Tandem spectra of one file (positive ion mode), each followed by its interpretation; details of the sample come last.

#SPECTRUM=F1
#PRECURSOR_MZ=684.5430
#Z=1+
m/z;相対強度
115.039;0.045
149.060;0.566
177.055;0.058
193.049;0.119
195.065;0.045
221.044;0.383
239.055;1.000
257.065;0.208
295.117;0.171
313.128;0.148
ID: No confident match or formula. Observed at 7.1 min.

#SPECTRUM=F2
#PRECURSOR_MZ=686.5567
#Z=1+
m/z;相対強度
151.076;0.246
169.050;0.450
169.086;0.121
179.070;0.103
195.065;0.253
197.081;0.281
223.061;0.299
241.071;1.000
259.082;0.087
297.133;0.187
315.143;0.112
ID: Not annotated. Observed at 7.2 min.

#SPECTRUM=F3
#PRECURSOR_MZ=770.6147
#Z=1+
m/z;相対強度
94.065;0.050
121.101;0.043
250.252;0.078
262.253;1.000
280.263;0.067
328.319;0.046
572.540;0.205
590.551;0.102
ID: Lipid HexCer 38:2;O3 (C44H83NO9, [M+H]+); chains and positions are not fixed. Estimated probability 0.96. Observed at 7.3 min.
Peaks: 590.551 C38H72NO3+ | 572.540 C38H70NO2+ | 280.263 C18H34NO+ | 262.253 C18H32N+ | 250.252 C17H32N+ | 121.101 C9H13+ | 94.065 C6H8N+

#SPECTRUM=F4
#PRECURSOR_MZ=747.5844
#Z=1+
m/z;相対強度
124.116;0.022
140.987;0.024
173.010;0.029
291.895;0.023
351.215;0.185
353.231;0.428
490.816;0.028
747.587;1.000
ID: Not annotated. Observed at 7.4 min.

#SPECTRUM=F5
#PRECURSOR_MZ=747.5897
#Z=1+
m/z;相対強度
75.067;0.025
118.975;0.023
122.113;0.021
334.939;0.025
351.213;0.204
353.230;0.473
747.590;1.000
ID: Not annotated. Observed at 7.4 min.

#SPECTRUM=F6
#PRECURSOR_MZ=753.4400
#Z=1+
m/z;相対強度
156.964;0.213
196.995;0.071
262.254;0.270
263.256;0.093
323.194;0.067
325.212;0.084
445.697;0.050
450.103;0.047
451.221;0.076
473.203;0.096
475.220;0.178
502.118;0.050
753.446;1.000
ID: Unknown. Observed at 7.4 min.

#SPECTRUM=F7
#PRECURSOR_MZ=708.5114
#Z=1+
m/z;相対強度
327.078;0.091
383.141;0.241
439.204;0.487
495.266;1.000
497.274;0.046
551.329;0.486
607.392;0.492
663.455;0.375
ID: Unassigned. Observed at 7.6 min.

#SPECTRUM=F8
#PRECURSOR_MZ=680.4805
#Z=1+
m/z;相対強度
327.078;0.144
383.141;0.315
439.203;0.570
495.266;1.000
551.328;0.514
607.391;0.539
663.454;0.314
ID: [M+NH4]+ of C42H63O4P: Tris(2,4-di-tert-butylphenyl)phosphate, CC(C)(C)c1ccc(OP(=O)(Oc2ccc(C(C)(C)C)cc2C(C)(C)C)Oc2ccc(C(C)(C)C)cc2C(C)(C)C)c(C(C)(C)C)c1, or an isomer much like it. Likely class: Organic phosphoric acids and derivatives. Estimated probability 0.92. Observed at 7.6 min.
Peaks: 663.454 C42H64O4P+ (NH3 lost) | 607.391 C38H56O4P+ (C4H11N lost) | 551.328 C34H48O4P+ | 495.266 C30H40O4P+ | 439.203 C26H32O4P+ | 383.141 C22H24O4P+ | 327.078 C18H16O4P+
Structure candidates for C42H63O4P [M+NH4]+, most likely first: Tris(2,4-di-tert-butylphenyl)phosphate, CC(C)(C)c1ccc(OP(=O)(Oc2ccc(C(C)(C)C)cc2C(C)(C)C)Oc2ccc(C(C)(C)C)cc2C(C)(C)C)c(C(C)(C)C)c1 (42%) | something else (58%)

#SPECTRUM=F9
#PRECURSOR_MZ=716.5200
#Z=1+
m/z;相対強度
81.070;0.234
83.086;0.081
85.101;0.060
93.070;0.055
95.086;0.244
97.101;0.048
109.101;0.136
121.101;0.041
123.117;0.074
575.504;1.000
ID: PE 34:2, C39H74NO8P, [M+H]+; phosphatidylethanolamine by its class-specific fragments. Sum composition; the individual chains are not resolved. Observed at 7.7 min.
Peaks: 575.504 C37H67O4+ | 123.117 C9H15+ | 121.101 C9H13+ | 109.101 C8H13+ | 97.101 C7H13+ | 95.086 C7H11+ | 93.070 C7H9+ | 85.101 C6H13+ | 83.086 C6H11+ | 81.070 C6H9+

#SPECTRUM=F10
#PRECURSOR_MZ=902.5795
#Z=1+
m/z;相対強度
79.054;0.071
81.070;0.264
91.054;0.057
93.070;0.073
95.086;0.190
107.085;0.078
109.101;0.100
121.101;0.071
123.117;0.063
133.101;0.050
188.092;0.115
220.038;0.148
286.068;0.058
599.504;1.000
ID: Likely formula C47H84NO13P ([M+H]+, ion C47H85NO13P+). Estimated probability 0.98. Observed at 7.7 min.
Peaks: 599.504 C39H67O4+ | 286.068 C8H17NO8P+ | 220.038 C7H11NO5P+ | 188.092 C8H14NO4+ | 133.101 C10H13+ | 123.117 C9H15+ | 121.101 C9H13+ | 109.101 C8H13+ | 107.085 C8H11+ | 95.086 C7H11+ | 93.070 C7H9+ | 91.054 C7H7+ | 81.070 C6H9+ | 79.054 C6H7+
Structure candidates for C47H84NO13P [M+H]+, most likely first: CCCCCC=CCC=CCCCCCCCC(=O)OCC(COP(=O)(O)OCCNCC1(O)OCC(O)C(O)C1O)OC(=O)CCCCCCCC=CCC=CCCCCC (in silico) (16%) | something else (84%)

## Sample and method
Species: Zea mays, Bacillus subtilis
Acquired on: Q-Exactive
Preparation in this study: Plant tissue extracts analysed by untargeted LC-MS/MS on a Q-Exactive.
Material: root
Time: time point T1
Study: Corn Time Laps II
